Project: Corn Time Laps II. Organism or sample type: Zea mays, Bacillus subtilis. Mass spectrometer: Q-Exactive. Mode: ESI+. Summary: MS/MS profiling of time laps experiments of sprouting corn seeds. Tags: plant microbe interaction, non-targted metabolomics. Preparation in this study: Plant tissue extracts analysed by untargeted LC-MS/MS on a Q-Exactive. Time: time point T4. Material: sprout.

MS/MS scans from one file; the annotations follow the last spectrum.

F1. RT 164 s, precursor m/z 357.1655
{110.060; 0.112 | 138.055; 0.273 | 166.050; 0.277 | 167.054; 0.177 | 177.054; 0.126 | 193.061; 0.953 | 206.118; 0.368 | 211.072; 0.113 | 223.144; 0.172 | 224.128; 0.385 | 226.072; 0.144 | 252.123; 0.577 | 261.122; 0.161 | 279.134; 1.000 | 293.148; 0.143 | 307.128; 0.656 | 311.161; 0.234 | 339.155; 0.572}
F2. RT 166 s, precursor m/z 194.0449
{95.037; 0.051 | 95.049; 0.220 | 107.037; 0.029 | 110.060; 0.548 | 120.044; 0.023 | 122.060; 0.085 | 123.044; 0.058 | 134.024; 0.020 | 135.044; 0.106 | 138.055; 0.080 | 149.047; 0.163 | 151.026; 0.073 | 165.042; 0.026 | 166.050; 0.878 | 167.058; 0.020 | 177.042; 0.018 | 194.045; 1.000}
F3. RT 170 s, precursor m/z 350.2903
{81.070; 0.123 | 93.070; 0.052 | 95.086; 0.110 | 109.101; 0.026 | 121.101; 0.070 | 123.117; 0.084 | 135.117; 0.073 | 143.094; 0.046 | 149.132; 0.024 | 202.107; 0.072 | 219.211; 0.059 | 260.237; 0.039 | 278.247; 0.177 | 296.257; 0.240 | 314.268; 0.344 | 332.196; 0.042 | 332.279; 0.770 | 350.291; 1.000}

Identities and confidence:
F1 (357.1655): C16H25N2O7+; most likely C16H24N2O7 as [M+H]+. No structure assigned. Confidence 0.85.
Annotated peaks: 110.060 = C6H8NO+; 138.055 = C7H8NO2+; 166.050 = C8H8NO3+ loss of C8H17NO4; 177.054 = C10H9O3+ loss of C6H16N2O4; 193.061 = C9H9N2O3+ loss of C7H16O4; 206.118 = C12H16NO2+ loss of C4H9NO5; 211.072 = C9H11N2O4+ loss of C7H14O3; 223.144 = C12H19N2O2+ loss of C4H6O5; 224.128 = C12H18NO3+ loss of C4H7NO4; 226.072 = C10H12NO5+ loss of C6H13NO2; 252.123 = C13H18NO4+ loss of C3H7NO3; 261.122 = C14H17N2O3+ loss of C2H8O4; 279.134 = C14H19N2O4+ loss of C2H6O3; 293.148 = C15H21N2O4+ loss of CH2O2 + H2O; 307.128 = C15H19N2O5+ loss of CH6O2; 311.161 = C15H23N2O5+ loss of CH2O2; 339.155 = C16H23N2O6+ loss of H2O
F2 (194.0449): The ion is C9H8NO4+. Confidence 1.00.
Annotated peaks: 95.049 = C6H7O+ loss of C3HNO3; 110.060 = C6H8NO+ loss of C3O3; 122.060 = C7H8NO+ loss of C2O3; 123.044 = C7H7O2+ loss of C2HNO2; 135.044 = C8H7O2+ loss of CHNO2; 138.055 = C7H8NO2+ loss of C2O2; 149.047 = C8H7NO2+•; 166.050 = C8H8NO3+ loss of CO; 194.045 = precursor
F3 (350.2903): C18H40NO5+; most likely C18H39NO5 as [M+H]+. No structure assigned.
Annotated peaks: 81.070 = C6H9+; 93.070 = C7H9+; 95.086 = C7H11+; 121.101 = C9H13+; 123.117 = C9H15+; 135.117 = C10H15+; 219.211 = C16H27+ loss of C2H13NO5; 260.237 = C18H30N+ loss of H10O5; 278.247 = C18H32NO+ loss of H8O4; 296.257 = C18H34NO2+ loss of 3 H2O; 314.268 = C18H36NO3+ loss of 2 H2O; 332.279 = C18H38NO4+ loss of H2O; 350.291 = precursor
